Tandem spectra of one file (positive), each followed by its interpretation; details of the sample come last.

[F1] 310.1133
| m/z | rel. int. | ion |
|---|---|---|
| 121.0289 | 999 | C7H5O2+ (loss of C4H15NO7) |
| 151.0403 | 314 | C8H7O3+ (loss of C3H13NO6) |
| 150.0556 | 301 | C8H8NO2+ (loss of C3H12O7) |
| 197.0447 | 271 | C9H9O5+ (loss of C2H11NO4) |
| 196.0609 | 221 | C9H10NO4+ (loss of C2H10O5) |
| 167.0341 | 201 | C8H7O4+ (loss of C3H13NO5) |
| 130.0504 | 182 | C5H8NO3+ (loss of C6H12O6) |
| 214.0714 | 176 | C9H12NO5+ (loss of C2H8O4) |
| 179.0343 | 163 | C9H7O4+ (loss of C2H13NO5) |
| 138.0549 | 157 | C7H8NO2+ (loss of C4H12O7) |
| 123.0448 | 152 | C7H7O2+ (loss of C4H13NO7) |
| 122.0606 | 148 | C7H8NO+ (loss of C4H12O8) |
| 154.0498 | 143 | C7H8NO3+ (loss of C4H12O6) |
| 136.0395 | 143 | C7H6NO2+ (loss of C4H14O7) |
| 110.0613 | 141 | C6H8NO+ |
| 178.0497 | 141 | C9H8NO3+ (loss of C2H12O6) |
| 232.0819 | 140 | C9H14NO6+ (loss of C2H6O3) |
| 172.0612 | 134 | C7H10NO4+ (loss of C4H10O5) |
| 126.0557 | 127 | C6H8NO2+ (loss of C5H12O7) |
| 125.0243 | 125 | C6H5O3+ (loss of C5H15NO6) |
| 274.0918 | 119 | C11H16NO7+ (loss of 2 H2O) |
| 124.0400 | 118 | C6H6NO2+ (loss of C5H14O7) |
| 166.0512 | 114 | C8H8NO3+ (loss of C3H12O6) |
| 95.0508 | 107 | C6H7O+ |
| 112.0396 | 106 | C5H6NO2+ (loss of C6H14O7) |
| 128.0338 | 104 | C5H6NO3+ (loss of C6H14O6) |
| 168.0660 | 101 | C8H10NO3+ (loss of C3H10O6) |
| 120.0443 | 99 | C7H6NO+ (loss of C4H14O8) |
Annotation?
Ion C11H20NO9+, likely [M+H]+ of C11H19NO9; structure open. Class: Organooxygen compounds. RT 19 s.
Candidates for C11H19NO9 [M+H]+, with the chance of each: N-acetylneuraminate, CC(=O)NC1C(O)CC(O)(C(=O)O)OC1C(O)C(O)CO: 0.30; Aceneuramic acid, CC(=O)NC(C(O)CC(=O)C(=O)O)C(O)C(O)C(O)CO: 0.10; CC(=O)NC1C(O)CC(O)(C(=O)O)OC(C(O)CO)C1O: 0.04; CC(=O)NC1C(O)CC2(OC1C(O)C(O)CO)OC2(O)O: 0.04; CC(=O)NC(C(O)C(O)CO)C1OC(O)(C(=O)O)CC1O: 0.04; other: 0.48

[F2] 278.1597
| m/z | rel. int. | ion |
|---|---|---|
| 214.1434 | 999 | C11H20NO3+ (loss of CH2O2 + H2O) |
| 145.0750 | 727 |  |
| 242.1381 | 312 | C12H20NO4+ (loss of 2 H2O) |
| 128.1086 | 240 | C7H14NO+ (loss of C5H10O5) |
| 140.1088 | 174 | C8H14NO+ (loss of C4H10O5) |
| 87.0340 | 168 |  |
| 260.1486 | 168 | C12H22NO5+ (loss of H2O) |
| 215.1469 | 127 |  |
| 156.1037 | 94 | C8H14NO2+ (loss of C4H10O4) |
| 99.0430 | 84 | C5H7O2+ (loss of C7H17NO4) |
| 196.1345 | 78 | C11H18NO2+ (loss of CH6O4) |
| 88.0414 | 74 |  |
| 243.1433 | 65 |  |
| 86.0960 | 63 | C5H12N+ (loss of C7H12O6) |
| 197.0194 | 57 |  |
| 127.0611 | 52 |  |
| 214.1143 | 52 |  |
| 98.0989 | 47 |  |
What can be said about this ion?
Ion C12H24NO6+, likely [M+H]+ of C12H23NO6; structure open. RT 33 s.

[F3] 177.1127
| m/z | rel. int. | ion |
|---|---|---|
| 97.0652 | 999 | C6H9O+ (loss of C2H8O3) |
| 81.0717 | 204 | C6H9+ (loss of C2H8O4) |
| 95.0876 | 169 |  |
| 98.0693 | 101 |  |
| 93.0717 | 94 | C7H9+ (loss of CH8O4) |
| 141.0912 | 94 | C8H13O2+ (loss of 2 H2O) |
| 136.0783 | 89 |  |
| 105.0434 | 73 |  |
| 79.0554 | 66 | C6H7+ (loss of C2H10O4) |
| 136.9328 | 54 |  |
Best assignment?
Ion C8H17O4+, likely [M+H]+ of C8H16O4; structure open. RT 46 s.
Candidates for C8H16O4 [M+H]+, with the chance of each: CC(O)C1(O)CCC(O)OC1C (in silico): 0.14; 2,4,6-trimethyloxane-3,4,5-triol, CC1OC(C)C(O)C(C)(O)C1O: 0.10; other: 0.76

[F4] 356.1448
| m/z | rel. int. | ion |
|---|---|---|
| 116.0707 | 999 | C5H10NO2+ |
| 84.0457 | 469 | C4H6NO+ |
| 163.0758 | 370 | C10H11O2+ (loss of C5H11N3O5) |
| 167.0815 | 306 | C8H11N2O2+ (loss of C7H11NO5) |
| 102.0556 | 284 | C4H8NO2+ |
| 195.0762 | 228 | C9H11N2O3+ (loss of C6H11NO4) |
| 70.0668 | 222 | C4H8N+ |
| 213.0856 | 187 | C9H13N2O4+ (loss of C6H9NO3) |
| 227.1040 | 167 | C10H15N2O4+ (loss of C5H7NO3) |
| 105.0346 | 162 | C7H5O+ |
| 241.0803 | 94 | C10H13N2O5+ (loss of C5H9NO2) |
| 129.0657 | 89 | C5H9N2O2+ |
| 117.0722 | 64 |  |
| 168.0816 | 43 | C12H10N+ (loss of C3H12N2O7) |
| 196.0845 | 40 |  |
| 157.0849 | 40 |  |
| 267.0520 | 38 |  |
| 225.0959 | 38 |  |
| 231.0566 | 35 |  |
| 111.0812 | 33 |  |
| 140.0683 | 32 |  |
What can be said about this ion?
The ion is C15H22N3O7+. RT 48 s.
Candidates, with the chance of each: Glu-Glu-Pro, NC(CCC(=O)O)C(=O)NC(CCC(=O)O)C(=O)N1CCCC1C(=O)O as [M+H-H2O]+: 0.19; O=C(O)CCC(NC(=O)C1CCC(=O)N1)C(=O)N1CCCC1C(=O)O as [M+H]+ (in silico): 0.15; other: 0.66

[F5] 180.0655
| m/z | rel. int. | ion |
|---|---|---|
| 105.0345 | 999 | C7H5O+ (loss of C2H5NO2) |
| 95.0492 | 224 | C6H7O+ (loss of C3H3NO2) |
| 77.0414 | 199 |  |
| 97.0664 | 116 | C6H9O+ (loss of C3HNO2) |
| 125.0605 | 90 | C7H9O2+ (loss of C2HNO) |
| 91.0560 | 74 | C7H7+ (loss of C2H3NO3) |
| 99.0484 | 64 |  |
| 106.0386 | 54 |  |
| 123.0811 | 42 |  |
| 95.0844 | 40 |  |
Best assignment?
The ion is C9H10NO3+. Class: Benzene and substituted derivatives. RT 93 s.

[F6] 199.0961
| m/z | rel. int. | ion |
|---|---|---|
| 151.0405 | 999 | C8H7O3+ (loss of C2H8O) |
| 95.0507 | 305 | C6H7O+ (loss of C4H8O3) |
| 152.0430 | 236 |  |
| 108.0221 | 150 |  |
| 91.0555 | 125 | C7H7+ (loss of C3H8O4) |
| 135.0812 | 93 | C9H11O+ (loss of CH2O2 + H2O) |
| 107.0853 | 71 | C8H11+ (loss of C2H4O4) |
| 141.0560 | 71 | C7H9O3+ (loss of C3H6O) |
| 151.0753 | 67 | C9H11O2+ (loss of CH4O2) |
| 149.0593 | 56 | C9H9O2+ (loss of CH6O2) |
| 77.0383 | 54 | C6H5+ (loss of C4H10O4) |
| 163.0762 | 51 | C10H11O2+ (loss of 2 H2O) |
Identity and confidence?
Ion C10H15O4+, likely [M+H]+ of C10H14O4; structure open. RT 135 s.

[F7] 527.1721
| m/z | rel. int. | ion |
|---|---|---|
| 527.1712 | 999 | C22H32NaO13+ precursor |
| 283.1498 | 156 |  |
| 329.0826 | 125 | C12H18NaO9+ (loss of C10H14O4) |
| 465.1736 | 105 | C21H30NaO10+ (loss of CH2O3) |
| 267.1214 | 97 |  |
| 467.1493 | 87 | C20H28NaO11+ (loss of C2H4O2) |
| 337.1059 | 78 | C20H17O5+ (loss of C2H15NaO8) |
| 221.0753 | 77 |  |
| 281.1367 | 77 |  |
| 383.1275 | 74 | C16H24NaO9+ (loss of C6H8O4) |
| 149.0606 | 70 | C9H9O2+ |
| 300.1096 | 68 |  |
| 220.0683 | 61 |  |
| 216.0883 | 50 |  |
| 284.1476 | 43 |  |
| 425.1422 | 40 |  |
| 347.1220 | 38 |  |
| 330.0889 | 35 |  |
| 361.1204 | 31 |  |
| 283.1176 | 30 |  |
| 466.1707 | 30 |  |
| 265.1413 | 30 |  |
| 267.0920 | 29 |  |
| 269.1329 | 29 |  |
| 465.1219 | 28 |  |
| 311.1526 | 28 | C16H23O6+ |
| 338.1113 | 27 |  |
| 249.1104 | 27 |  |
Best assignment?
Ion C22H32NaO13+, likely [M+Na]+ of C22H32O13; structure open. RT 167 s.
Candidates for C22H32O13 [M+Na]+, with the chance of each: COc1cc(CC(O)CO)ccc1OC1OC(COC(=O)CC(C)(O)CC(=O)O)C(O)C(O)C1O (in silico): 0.17; other: 0.83

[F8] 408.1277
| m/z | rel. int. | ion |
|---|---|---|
| 124.0397 | 999 | C6H6NO2+ |
| 106.0289 | 724 | C6H4NO+ |
| 391.1899 | 426 |  |
| 347.1253 | 264 |  |
| 363.1602 | 264 |  |
| 268.0815 | 233 | C12H14NO6+ (loss of C7H8O3) |
| 149.0616 | 155 | C9H9O2+ |
| 250.0709 | 130 | C12H12NO5+ (loss of C7H10O4) |
| 235.0904 | 115 |  |
| 105.0383 | 103 |  |
| 287.1006 | 100 |  |
What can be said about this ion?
Ion C19H22NO9+, likely [M+H]+ of C19H21NO9; structure open. RT 168 s.

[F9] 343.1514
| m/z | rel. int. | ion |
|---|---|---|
| 163.0755 | 999 | C10H11O2+ (loss of C10H12O3) |
| 105.0342 | 979 | C7H5O+ |
| 181.0496 | 412 | C9H9O4+ (loss of C11H14O) |
| 341.1933 | 165 |  |
| 182.0499 | 71 |  |
| 164.0813 | 69 |  |
| 125.0601 | 66 | C7H9O2+ |
| 341.1588 | 60 |  |
| 140.0495 | 59 |  |
| 106.0373 | 53 |  |
| 151.0760 | 46 | C9H11O2+ (loss of C11H12O3) |
| 95.0514 | 44 |  |
| 153.0526 | 42 |  |
| 137.0599 | 41 | C8H9O2+ |
| 189.0878 | 38 |  |
| 150.0653 | 37 |  |
| 163.1104 | 37 |  |
| 149.0959 | 37 |  |
| 85.0297 | 35 |  |
| 147.0440 | 33 |  |
| 323.1903 | 32 |  |
| 278.1865 | 32 |  |
| 139.0747 | 31 |  |
| 149.0598 | 30 |  |
| 107.0448 | 30 |  |
| 141.0929 | 28 |  |
| 131.0862 | 28 |  |
| 155.0681 | 28 |  |
What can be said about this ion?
The ion is C20H23O5+. RT 174 s.
Candidates for C20H22O5 [M+H]+, with the chance of each: Di(propylene glycol) dibenzoate, CC(COCC(C)OC(=O)c1ccccc1)OC(=O)c1ccccc1: 0.30; 2-(2-benzoyloxypropoxy)propyl benzoate, CC(COC(=O)c1ccccc1)OCC(C)OC(=O)c1ccccc1: 0.22; 3-(3-benzoyloxypropoxy)propyl benzoate, O=C(OCCCOCCCOC(=O)c1ccccc1)c1ccccc1: 0.12; 2-(1-benzoyloxypropan-2-yloxy)propyl benzoate, CC(COC(=O)c1ccccc1)OC(C)COC(=O)c1ccccc1: 0.06; other: 0.30

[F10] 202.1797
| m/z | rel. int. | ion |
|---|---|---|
| 143.1062 | 999 | C8H15O2+ (loss of C3H9N) |
| 91.0541 | 113 | C7H7+ (loss of C4H17NO2) |
| 144.1119 | 86 |  |
| 81.0723 | 78 |  |
| 93.0710 | 76 | C7H9+ (loss of C4H15NO2) |
| 137.0972 | 76 |  |
| 71.0884 | 62 |  |
| 147.0804 | 47 |  |
| 119.0861 | 46 |  |
| 99.0803 | 44 | C6H11O+ (loss of C5H13NO) |
| 79.0567 | 44 |  |
| 105.0718 | 38 |  |
| 107.0510 | 38 |  |
| 193.0413 | 38 |  |
Best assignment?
The ion is C11H24NO2+. Class: Organonitrogen compounds. RT 184 s.
Candidates for C11H24NO2 [M]+, with the chance of each: Hexanoylcholine, CCCCCC(=O)OCC[N+](C)(C)C: 0.18; 2-(2,3-dimethylbutanoyloxy)ethyl-trimethylazanium, CC(C)C(C)C(=O)OCC[N+](C)(C)C: 0.05; CCC(C)CC(=O)OCC[N+](C)(C)C (in silico): 0.03; other: 0.74

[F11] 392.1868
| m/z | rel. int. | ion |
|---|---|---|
| 159.0812 | 999 | C11H11O+ |
| 253.1577 | 813 | C18H21O+ (loss of C3H9NO3S) |
| 157.0650 | 489 | C11H9O+ |
| 177.0902 | 411 | C11H13O2+ |
| 133.0655 | 379 | C9H9O+ |
| 107.0864 | 196 | C8H11+ |
| 271.1716 | 164 |  |
| 219.1001 | 145 | C13H15O3+ (loss of C8H15NOS) |
| 193.0838 | 143 |  |
| 151.0735 | 142 |  |
| 195.0992 | 137 |  |
| 178.0943 | 136 |  |
| 167.0698 | 117 | C9H11O3+ |
| 260.1479 | 114 | C16H22NS+ (loss of C5H8O4) |
| 197.0923 | 106 |  |
| 158.0673 | 98 |  |
| 199.1100 | 91 | C14H15O+ (loss of C7H15NO3S) |
| 133.1009 | 90 | C10H13+ |
| 160.0839 | 90 |  |
| 189.0903 | 90 | C12H13O2+ |
| 254.1613 | 80 |  |
| 157.1000 | 80 | C12H13+ |
| 81.0724 | 73 |  |
| 161.0600 | 71 | C10H9O2+ |
| 121.0986 | 70 |  |
| 213.1296 | 69 |  |
| 141.0900 | 68 | C8H13O2+ |
| 152.0492 | 67 | C11H6N+ |
What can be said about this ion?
Ion C21H30NO4S+, likely [M+H]+ of C21H29NO4S; structure open. RT 203 s.
Candidates for C21H29NO4S [M+H]+, with the chance of each: CC12CCC3c4ccc(O)cc4C(SCC(N)C(=O)O)CC3C1CCC2O (in silico): 0.11; other: 0.89

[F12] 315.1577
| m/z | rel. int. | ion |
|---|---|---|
| 149.0597 | 999 | C9H9O2+ (loss of C10H14O2) |
| 105.0340 | 374 | C7H5O+ |
| 211.0743 | 348 | C14H11O2+ (loss of C5H12O2) |
| 199.0755 | 152 | C13H11O2+ (loss of C6H12O2) |
| 237.0904 | 139 | C16H13O2+ (loss of C3H10O2) |
| 279.1371 | 132 | C19H19O2+ (loss of 2 H2O) |
| 133.0642 | 120 | C9H9O+ (loss of C10H14O3) |
| 223.0747 | 113 |  |
| 150.0633 | 102 |  |
| 132.0567 | 88 |  |
| 225.0879 | 83 |  |
| 131.0489 | 78 | C9H7O+ (loss of C10H16O3) |
| 107.0489 | 72 | C7H7O+ |
| 212.0786 | 44 |  |
| 253.1226 | 35 |  |
| 106.0370 | 35 |  |
| 213.0903 | 32 |  |
| 251.1025 | 32 |  |
| 238.0939 | 32 |  |
| 103.0548 | 27 |  |
| 219.0794 | 25 |  |
| 261.1260 | 25 |  |
| 200.0796 | 24 |  |
| 149.0978 | 23 |  |
| 224.0810 | 23 |  |
| 129.0706 | 22 |  |
| 191.0844 | 22 |  |
| 195.0802 | 21 |  |
What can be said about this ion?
Ion C19H23O4+, likely [M+H]+ of C19H22O4; structure open. RT 226 s.

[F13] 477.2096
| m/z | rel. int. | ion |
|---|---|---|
| 279.1364 | 999 | C19H19O2+ (loss of C6H14O7) |
| 297.1475 | 965 | C19H21O3+ (loss of C6H12O6) |
| 237.0900 | 311 | C16H13O2+ |
| 223.0746 | 280 | C15H11O2+ |
| 298.1502 | 243 |  |
| 280.1403 | 224 |  |
| 211.0744 | 205 | C14H11O2+ |
| 251.1054 | 196 | C17H15O2+ |
| 199.0752 | 172 | C13H11O2+ |
| 261.1259 | 148 | C19H17O+ |
| 238.0938 | 114 |  |
| 213.0905 | 106 | C14H13O2+ |
| 225.0900 | 106 | C15H13O2+ |
| 99.0813 | 63 | C6H11O+ |
| 85.0290 | 53 | C4H5O2+ |
| 224.0774 | 52 |  |
| 197.0596 | 50 | C13H9O2+ |
| 262.1296 | 47 |  |
| 251.1409 | 42 | C18H19O+ |
| 233.0924 | 38 |  |
| 265.1388 | 36 |  |
| 219.0806 | 35 |  |
| 151.0383 | 33 |  |
| 267.1474 | 33 |  |
| 299.1514 | 33 |  |
| 212.0786 | 32 |  |
| 233.1295 | 31 |  |
| 200.0800 | 30 |  |
Which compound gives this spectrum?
Ion C25H33O9+, likely [M+H]+ of C25H32O9; structure open. RT 226 s.

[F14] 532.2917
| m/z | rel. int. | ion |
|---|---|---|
| 335.2352 | 999 | C24H31O+ (loss of C2H15NO7S) |
| 126.0219 | 811 | C2H8NO3S+ |
| 478.2590 | 633 | C26H40NO5S+ (loss of 3 H2O) |
| 208.0622 | 573 |  |
| 353.2462 | 504 | C24H33O2+ (loss of C2H13NO6S) |
| 460.2484 | 423 | C26H38NO4S+ (loss of H8O4) |
| 496.2684 | 376 | C26H42NO6S+ (loss of 2 H2O) |
| 336.2379 | 310 |  |
| 159.1163 | 250 | C12H15+ |
| 105.0342 | 200 | C7H5O+ |
| 479.2606 | 177 |  |
| 147.1178 | 164 | C11H15+ |
| 317.2276 | 162 |  |
| 157.1012 | 156 | C12H13+ |
| 461.2558 | 156 | C23H41O7S+ (loss of C3H5NO) |
| 252.1859 | 151 |  |
| 107.0864 | 149 | C8H11+ |
| 456.2851 | 146 |  |
| 293.2256 | 145 |  |
| 145.1006 | 143 | C11H13+ |
| 354.2496 | 143 |  |
| 161.1324 | 142 | C12H17+ |
| 276.0858 | 139 |  |
| 307.2403 | 139 | C23H31+ |
| 211.1493 | 137 |  |
| 438.2741 | 137 |  |
| 265.1422 | 136 | C15H21O4+ |
| 251.1699 | 136 | C12H27O3S+ |
What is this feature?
Ion C26H46NO8S+, likely [M+H]+ of C26H45NO8S; structure open. RT 236 s.
Candidates for C26H45NO8S [M+H]+, with the chance of each: CC(CCC(=O)NCCS(=O)(=O)O)C1CCC2(O)C3C(O)CC4CC(O)CC(O)C4(C)C3CCC12C: 0.04; CC(CCC(=O)NCCS(=O)(=O)O)C1CCC2C3C(O)C(O)C4CC(O)CCC4(C)C3CC(O)C12C (in silico): 0.03; CC(CCC(=O)NCCS(=O)(=O)O)C1C(O)CC2C3C(O)C(O)C4CC(O)CCC4(C)C3CCC21C (in silico): 0.03; other: 0.90

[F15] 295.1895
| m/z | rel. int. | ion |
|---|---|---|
| 149.0958 | 999 | C10H13O+ (loss of C7H14O3) |
| 107.0492 | 487 | C7H7O+ (loss of C10H20O3) |
| 125.0611 | 458 | C7H9O2+ (loss of C10H18O2) |
| 159.1149 | 429 |  |
| 133.1012 | 424 | C10H13+ (loss of C7H14O4) |
| 163.1098 | 414 |  |
| 123.0804 | 410 | C8H11O+ (loss of C9H16O3) |
| 81.0717 | 341 | C6H9+ |
| 145.1014 | 341 | C11H13+ (loss of C6H14O4) |
| 131.0860 | 334 | C10H11+ (loss of C7H16O4) |
| 147.1154 | 329 | C11H15+ (loss of C6H12O4) |
| 105.0706 | 322 | C8H9+ (loss of C9H18O4) |
| 153.0917 | 319 | C9H13O2+ (loss of C8H14O2) |
| 95.0872 | 317 | C7H11+ |
| 109.1037 | 307 |  |
| 276.1940 | 300 |  |
| 109.0660 | 290 | C7H9O+ (loss of C10H18O3) |
| 151.1130 | 290 | C10H15O+ (loss of C7H12O3) |
| 107.0855 | 276 | C8H11+ (loss of C9H16O4) |
| 97.0657 | 266 | C6H9O+ (loss of C11H18O3) |
| 121.1009 | 260 | C9H13+ (loss of C8H14O4) |
| 157.0994 | 249 |  |
| 267.0508 | 231 |  |
| 175.1134 | 229 | C12H15O+ (loss of C5H12O3) |
| 121.0653 | 222 | C8H9O+ (loss of C9H18O3) |
| 119.0828 | 219 |  |
| 93.0710 | 217 | C7H9+ |
| 209.1182 | 200 | C12H17O3+ (loss of C5H10O) |
Identity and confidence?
The ion is C17H27O4+. RT 237 s.

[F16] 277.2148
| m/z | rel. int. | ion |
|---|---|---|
| 277.2144 | 999 | C18H29O2+ precursor |
| 93.0704 | 897 | C7H9+ (loss of C11H20O2) |
| 107.0857 | 715 | C8H11+ (loss of C10H18O2) |
| 119.0855 | 483 | C9H11+ (loss of C9H18O2) |
| 105.0701 | 478 | C8H9+ (loss of C10H20O2) |
| 133.1012 | 476 | C10H13+ (loss of C8H16O2) |
| 163.1116 | 442 | C11H15O+ (loss of C7H14O) |
| 147.1156 | 399 | C11H15+ (loss of C7H14O2) |
| 95.0855 | 398 | C7H11+ (loss of C11H18O2) |
| 135.1170 | 398 | C10H15+ (loss of C8H14O2) |
| 81.0706 | 383 | C6H9+ (loss of C12H20O2) |
| 109.0652 | 383 | C7H9O+ (loss of C11H20O) |
| 151.1120 | 365 | C10H15O+ (loss of C8H14O) |
| 91.0552 | 365 | C7H7+ (loss of C11H22O2) |
| 145.1011 | 357 | C11H13+ (loss of C7H16O2) |
| 121.1012 | 338 | C9H13+ (loss of C9H16O2) |
| 161.1330 | 323 | C12H17+ (loss of C6H12O2) |
| 79.0559 | 308 | C6H7+ (loss of C12H22O2) |
| 149.1307 | 254 |  |
| 95.0493 | 249 | C6H7O+ (loss of C12H22O) |
| 109.1017 | 226 | C8H13+ (loss of C10H16O2) |
| 165.1276 | 217 | C11H17O+ (loss of C7H12O) |
| 117.0708 | 204 | C9H9+ (loss of C9H20O2) |
| 131.0864 | 203 | C10H11+ (loss of C8H18O2) |
| 137.0974 | 201 | C9H13O+ (loss of C9H16O) |
| 179.1414 | 184 | C12H19O+ (loss of C6H10O) |
| 123.0798 | 176 | C8H11O+ (loss of C10H18O) |
| 157.1013 | 168 |  |
Annotation?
The ion is C18H29O2+. RT 281 s.

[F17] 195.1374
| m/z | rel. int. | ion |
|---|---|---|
| 81.0717 | 999 | C6H9+ (loss of C6H10O2) |
| 91.0548 | 932 | C7H7+ (loss of C5H12O2) |
| 79.0550 | 568 | C6H7+ (loss of C6H12O2) |
| 105.0454 | 435 |  |
| 105.0703 | 425 | C8H9+ (loss of C4H10O2) |
| 93.0705 | 351 | C7H9+ (loss of C5H10O2) |
| 107.0867 | 343 | C8H11+ (loss of C4H8O2) |
| 131.0855 | 294 | C10H11+ (loss of C2H8O2) |
| 95.0501 | 260 | C6H7O+ (loss of C6H12O) |
| 67.0563 | 235 |  |
| 77.0407 | 219 |  |
| 95.0863 | 209 | C7H11+ (loss of C5H8O2) |
| 133.1006 | 196 | C10H13+ (loss of C2H6O2) |
| 107.0498 | 157 | C7H7O+ (loss of C5H12O) |
| 135.1166 | 148 | C10H15+ (loss of C2H4O2) |
| 117.0700 | 110 | C9H9+ (loss of C3H10O2) |
| 115.0532 | 81 | C9H7+ (loss of C3H12O2) |
| 135.0435 | 78 |  |
| 110.9772 | 73 |  |
| 83.0508 | 72 | C5H7O+ (loss of C7H12O) |
| 83.0887 | 72 |  |
| 81.0366 | 63 |  |
| 103.0547 | 59 | C8H7+ (loss of C4H12O2) |
| 159.1199 | 57 |  |
| 119.0854 | 56 | C9H11+ (loss of C3H8O2) |
| 121.1009 | 56 | C9H13+ (loss of C3H6O2) |
| 129.0702 | 56 | C10H9+ (loss of C2H10O2) |
| 106.0740 | 56 |  |
Best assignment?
The ion is C12H19O2+. RT 282 s.

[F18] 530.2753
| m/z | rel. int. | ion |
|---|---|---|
| 414.2982 | 999 |  |
| 339.2658 | 406 | C24H35O+ (loss of C2H9NO7S) |
| 415.3015 | 327 |  |
| 321.2552 | 239 | C24H33+ |
| 340.2694 | 123 |  |
| 215.1788 | 102 | C16H23+ |
| 158.0814 | 96 | C7H12NO3+ |
| 229.1571 | 77 | C16H21O+ |
| 147.1165 | 73 | C11H15+ |
| 135.1155 | 64 | C10H15+ |
| 133.1008 | 63 | C10H13+ |
| 201.1625 | 63 | C15H21+ |
| 161.1325 | 63 | C12H17+ |
| 159.1164 | 61 | C12H15+ |
| 322.2594 | 61 |  |
| 121.1004 | 53 | C9H13+ |
| 211.1459 | 52 | C16H19+ |
| 416.3043 | 51 |  |
| 243.2095 | 49 | C18H27+ |
| 149.1319 | 48 | C11H17+ |
| 175.1465 | 45 | C13H19+ |
| 229.1931 | 45 | C17H25+ |
| 252.1577 | 45 | C14H22NO3+ |
| 278.1745 | 44 | C16H24NO3+ |
| 109.1021 | 43 | C8H13+ |
| 76.0408 | 42 | C2H6NO2+ |
| 306.2058 | 41 | C18H28NO3+ |
| 203.1432 | 40 | C14H19O+ |
Annotation?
The ion is C26H44NO8S+. Class: Steroids and steroid derivatives. RT 285 s.

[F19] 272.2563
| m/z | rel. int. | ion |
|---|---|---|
| 254.2470 | 999 | C16H32NO+ (loss of H2O) |
| 224.2372 | 530 | C15H30N+ (loss of CH4O2) |
| 236.2365 | 473 | C16H30N+ (loss of 2 H2O) |
| 95.0848 | 187 | C7H11+ (loss of C9H23NO2) |
| 107.0859 | 146 | C8H11+ (loss of C8H23NO2) |
| 81.0717 | 106 | C6H9+ (loss of C10H25NO2) |
| 93.0704 | 101 | C7H9+ (loss of C9H25NO2) |
| 79.0555 | 101 | C6H7+ (loss of C10H27NO2) |
| 83.0857 | 84 | C6H11+ (loss of C10H23NO2) |
| 255.2510 | 80 |  |
| 225.2388 | 76 |  |
| 234.2215 | 71 |  |
| 237.2398 | 61 |  |
| 145.1003 | 56 |  |
| 96.0857 | 55 |  |
| 109.0638 | 54 | C7H9O+ (loss of C9H25NO) |
| 83.0493 | 52 | C5H7O+ (loss of C11H27NO) |
| 215.0252 | 51 |  |
Which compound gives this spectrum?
Ion C16H34NO2+, likely [M+H]+ of C16H33NO2; structure open. RT 338 s.

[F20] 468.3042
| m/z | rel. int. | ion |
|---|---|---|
| 184.0720 | 999 | C5H15NO4P+ |
| 104.1070 | 212 | C5H14NO+ |
| 468.3028 | 164 |  |
| 124.9989 | 89 | C2H6O4P+ |
| 465.2790 | 66 |  |
| 285.2395 | 64 | C17H33O3+ (loss of C5H14NO4P) |
| 109.1011 | 58 | C8H13+ |
| 450.2945 | 53 | C22H45NO6P+ (loss of H2O) |
| 86.0962 | 49 | C5H12N+ |
| 185.0745 | 48 |  |
| 466.2854 | 47 |  |
| 133.0988 | 41 |  |
| 123.0807 | 39 |  |
| 126.0209 | 39 |  |
| 149.1325 | 39 |  |
| 105.0702 | 32 |  |
| 163.1121 | 32 |  |
| 107.0845 | 30 |  |
| 135.0791 | 30 |  |
| 153.0908 | 30 |  |
| 157.1021 | 27 |  |
| 175.1127 | 26 |  |
| 161.0948 | 26 |  |
| 95.0874 | 26 |  |
| 149.0941 | 25 |  |
| 183.0984 | 25 |  |
| 323.2708 | 25 |  |
| 147.1143 | 25 |  |
Best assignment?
The ion is C22H47NO7P+. RT 356 s.

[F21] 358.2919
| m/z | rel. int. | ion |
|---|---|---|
| 85.0289 | 999 | C4H5O2+ |
| 163.0738 | 875 | C10H11O2+ (loss of C10H29NO2) |
| 105.0342 | 528 | C7H5O+ |
| 358.2901 | 382 |  |
| 121.0273 | 351 | C7H5O2+ |
| 179.0680 | 261 |  |
| 299.2154 | 187 |  |
| 119.0866 | 144 | C9H11+ |
| 127.1095 | 141 |  |
| 133.1023 | 117 | C10H13+ |
| 144.0988 | 103 |  |
| 151.1101 | 101 | C10H15O+ |
| 83.0863 | 90 | C6H11+ |
| 131.0861 | 83 | C10H11+ |
| 133.0630 | 83 |  |
| 95.0864 | 79 | C7H11+ |
| 164.0761 | 71 |  |
| 81.0707 | 70 | C6H9+ |
| 111.0805 | 67 | C7H11O+ |
| 93.0709 | 67 | C7H9+ |
| 201.1479 | 66 | C11H21O3+ (loss of C9H19NO) |
| 125.0945 | 65 | C8H13O+ |
| 145.0975 | 65 |  |
| 107.0829 | 62 |  |
| 147.1145 | 59 |  |
| 157.0852 | 59 | C8H13O3+ |
| 191.1391 | 57 |  |
| 109.0987 | 56 |  |
What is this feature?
The ion is C20H40NO4+. RT 357 s.

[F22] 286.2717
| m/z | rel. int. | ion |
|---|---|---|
| 268.2628 | 999 | C17H34NO+ (loss of H2O) |
| 250.2527 | 672 | C17H32N+ (loss of 2 H2O) |
| 238.2511 | 457 | C16H32N+ (loss of CH4O2) |
| 269.2667 | 145 |  |
| 109.1003 | 107 | C8H13+ (loss of C9H23NO2) |
| 67.0536 | 64 | C5H7+ |
| 107.0863 | 61 | C8H11+ (loss of C9H25NO2) |
| 93.0704 | 54 | C7H9+ (loss of C10H27NO2) |
| 239.2519 | 54 |  |
| 121.0978 | 52 |  |
| 81.0717 | 52 | C6H9+ |
| 248.2348 | 52 |  |
| 167.0201 | 45 |  |
| 97.1007 | 43 | C7H13+ (loss of C10H23NO2) |
| 79.0535 | 42 | C6H7+ |
| 83.0501 | 42 | C5H7O+ |
| 184.2057 | 42 | C12H26N+ (loss of C5H10O2) |
| 170.1885 | 41 |  |
| 147.1158 | 41 | C11H15+ (loss of C6H21NO2) |
| 149.1320 | 39 |  |
Annotation?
Ion C17H36NO2+, likely [M+H]+ of C17H35NO2; structure open. RT 357 s.

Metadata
Sample origin: Homo sapiens
Acquired on: maXis
Preparation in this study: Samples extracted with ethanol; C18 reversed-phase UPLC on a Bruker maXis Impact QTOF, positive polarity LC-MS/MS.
Material: feces
Method: C18 RP-UPLC maXis Impact positive mode
Clinical group: healthy late preterm infant
